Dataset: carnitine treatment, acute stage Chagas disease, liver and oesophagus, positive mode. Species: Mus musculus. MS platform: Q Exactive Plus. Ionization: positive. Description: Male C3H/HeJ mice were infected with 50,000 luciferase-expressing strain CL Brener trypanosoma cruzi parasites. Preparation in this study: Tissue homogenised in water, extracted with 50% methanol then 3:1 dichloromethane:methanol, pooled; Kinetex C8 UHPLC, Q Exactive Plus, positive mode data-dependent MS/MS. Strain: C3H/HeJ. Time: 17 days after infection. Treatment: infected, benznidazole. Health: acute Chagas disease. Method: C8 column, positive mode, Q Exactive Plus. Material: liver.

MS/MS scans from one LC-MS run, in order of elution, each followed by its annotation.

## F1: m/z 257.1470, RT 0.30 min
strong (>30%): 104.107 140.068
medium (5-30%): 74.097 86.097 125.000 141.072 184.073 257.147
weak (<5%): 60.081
Composition C10H22N2NaO4+; not identified further. Likely class: Carboxylic acids and derivatives. (p = 0.93).
Peaks: 60.081: C3H10N+; 74.097: C4H12N+; 86.097: C5H12N+; 104.107: C5H14NO+; 140.068: C5H11NNaO2+; 257.147: precursor

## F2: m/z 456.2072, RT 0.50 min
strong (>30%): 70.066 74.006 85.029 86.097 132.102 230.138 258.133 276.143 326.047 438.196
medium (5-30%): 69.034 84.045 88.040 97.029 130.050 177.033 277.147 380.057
C18H34NO12+; most likely C18H33NO12 as [M+H]+. No structure assigned. (p = 0.90).
Peaks: 69.034: C4H5O+; 70.066: C4H8N+; 84.045: C4H6NO+; 85.029: C4H5O2+; 86.097: C5H12N+; 88.040: C3H6NO2+; 97.029: C5H5O2+; 130.050: C5H8NO3+; 132.102: C6H14NO2+; 230.138: C11H20NO4+; 258.133: C12H20NO5+; 276.143: C12H22NO6+; 438.196: C18H32NO11+ (loss of H2O)
Possible structures for C18H33NO12 [M+H]+ (probability): 10% CC(C)CC(NCC1(O)OC(CO)C(OC2OC(CO)C(O)C(O)C2O)C1O)C(=O)O; 8% CC(C)CC(NCC1(O)OCC(O)C(OC2OC(CO)C(O)C(O)C2O)C1O)C(=O)O; 82% none of these

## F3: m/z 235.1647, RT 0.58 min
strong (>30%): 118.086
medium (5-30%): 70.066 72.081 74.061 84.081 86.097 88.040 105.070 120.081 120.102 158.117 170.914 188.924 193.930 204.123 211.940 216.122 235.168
Composition C10H23N2O4+; not identified further. Another ion of the same compound would help confirm this. (p = 0.93).
Peaks: 70.066: C4H8N+; 72.081: C4H10N+; 74.061: C3H8NO+; 84.081: C5H10N+; 86.097: C5H12N+; 88.040: C3H6NO2+; 105.070: C8H9+; 118.086: C5H12NO2+; 120.081: C8H10N+; 120.102: C5H14NO2+; 158.117: C8H16NO2+ (loss of C2H7NO2); 204.123: C9H18NO4+ (loss of CH5N); 235.168: precursor

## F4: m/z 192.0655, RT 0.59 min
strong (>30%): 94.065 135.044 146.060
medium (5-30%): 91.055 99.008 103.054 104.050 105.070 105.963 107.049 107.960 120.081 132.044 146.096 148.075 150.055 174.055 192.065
Composition C10H10NO3+; not identified further. (p = 1.00).
Peaks: 91.055: C7H7+; 94.065: C6H8N+ (loss of C4H2O3); 99.008: C4H3O3+ (loss of C6H7N); 103.054: C8H7+ (loss of C2H3NO3); 104.050: C7H6N+ (loss of C3H4O3); 105.070: C8H9+ (loss of C2HNO3); 107.049: C7H7O+ (loss of C3H3NO2); 120.081: C8H10N+ (loss of C2O3); 132.044: C8H6NO+ (loss of C2H4O2); 135.044: C8H7O2+ (loss of C2H3NO); 146.060: C9H8NO+ (loss of CH2O2); 148.075: C9H10NO+ (loss of CO2); 150.055: C8H8NO2+ (loss of C2H2O); 174.055: C10H8NO2+ (loss of H2O); 192.065: precursor

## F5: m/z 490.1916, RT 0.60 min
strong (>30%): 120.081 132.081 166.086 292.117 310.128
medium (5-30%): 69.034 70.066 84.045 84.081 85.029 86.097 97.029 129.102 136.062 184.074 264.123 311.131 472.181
C21H32NO12+; most likely C21H31NO12 as [M+H]+. No structure assigned. Likely class: Carboxylic acids and derivatives. (p = 0.90).
Peaks: 69.034: C4H5O+; 70.066: C4H8N+; 84.045: C4H6NO+; 84.081: C5H10N+; 85.029: C4H5O2+; 86.097: C5H12N+; 97.029: C5H5O2+; 120.081: C8H10N+; 132.081: C9H10N+; 166.086: C9H12NO2+; 184.074: C9H12O4+•; 264.123: C14H18NO4+; 292.117: C15H18NO5+; 310.128: C15H20NO6+; 472.181: C21H30NO11+ (loss of H2O)
Possible structures for C21H31NO12 [M+H]+ (probability): 24% O=C(O)C(Cc1ccccc1)NCC1(O)OCC(O)C(OC2OC(CO)C(O)C(O)C2O)C1O; 6% O=C(O)C(Cc1ccccc1)NCC1(O)OC(CO)C(OC2OC(CO)C(O)C(O)C2O)C1O (in silico); 70% none of these

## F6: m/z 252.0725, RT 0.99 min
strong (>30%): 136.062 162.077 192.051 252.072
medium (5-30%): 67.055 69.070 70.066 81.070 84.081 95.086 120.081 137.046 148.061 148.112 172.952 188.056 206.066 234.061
Composition C9H10N5O4+; not identified further. (p = 0.99).
Peaks: 67.055: C5H7+; 81.070: C6H9+; 137.046: C5H5N4O+; 162.077: C7H8N5+ (loss of C2H2O4); 188.056: C8H6N5O+ (loss of CH2O2 + H2O); 192.051: C7H6N5O2+ (loss of C2H4O2); 252.072: precursor

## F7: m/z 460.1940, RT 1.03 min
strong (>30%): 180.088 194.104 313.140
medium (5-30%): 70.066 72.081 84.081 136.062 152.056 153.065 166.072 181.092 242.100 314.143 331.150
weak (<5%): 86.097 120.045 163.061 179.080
Best structure, with high confidence: 5-methyltetrahydrofolic acid, CN1c2c(nc(N)[nH]c2=O)NCC1CNc1ccc(C(=O)NC(CCC(=O)O)C(=O)O)cc1 (C20H25N7O6, [M+H]+). Likely class: Pteridines and derivatives. (p = 0.94).
Peaks: 70.066: C4H8N+; 72.081: C4H10N+; 84.081: C5H10N+; 120.045: C7H6NO+; 153.065: C5H7N5O+•; 242.100: C7H12N7O3+; 331.150: C15H19N6O3+
Possible structures for C20H25N7O6 [M+H]+ (probability): 94% 5-methyltetrahydrofolic acid, CN1c2c(nc(N)[nH]c2=O)NCC1CNc1ccc(C(=O)NC(CCC(=O)O)C(=O)O)cc1; 6% none of these

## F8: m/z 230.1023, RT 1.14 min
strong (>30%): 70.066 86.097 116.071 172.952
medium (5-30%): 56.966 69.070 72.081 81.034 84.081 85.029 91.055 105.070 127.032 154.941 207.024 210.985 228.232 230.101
Composition C10H16NO5+; not identified further. Another ion of the same compound would help confirm this. (p = 0.94).
Peaks: 69.070: C5H9+; 70.066: C4H8N+; 72.081: C4H10N+; 81.034: C5H5O+; 84.081: C5H10N+; 85.029: C4H5O2+; 86.097: C5H12N+; 91.055: C7H7+; 105.070: C8H9+; 116.071: C5H10NO2+; 230.101: precursor
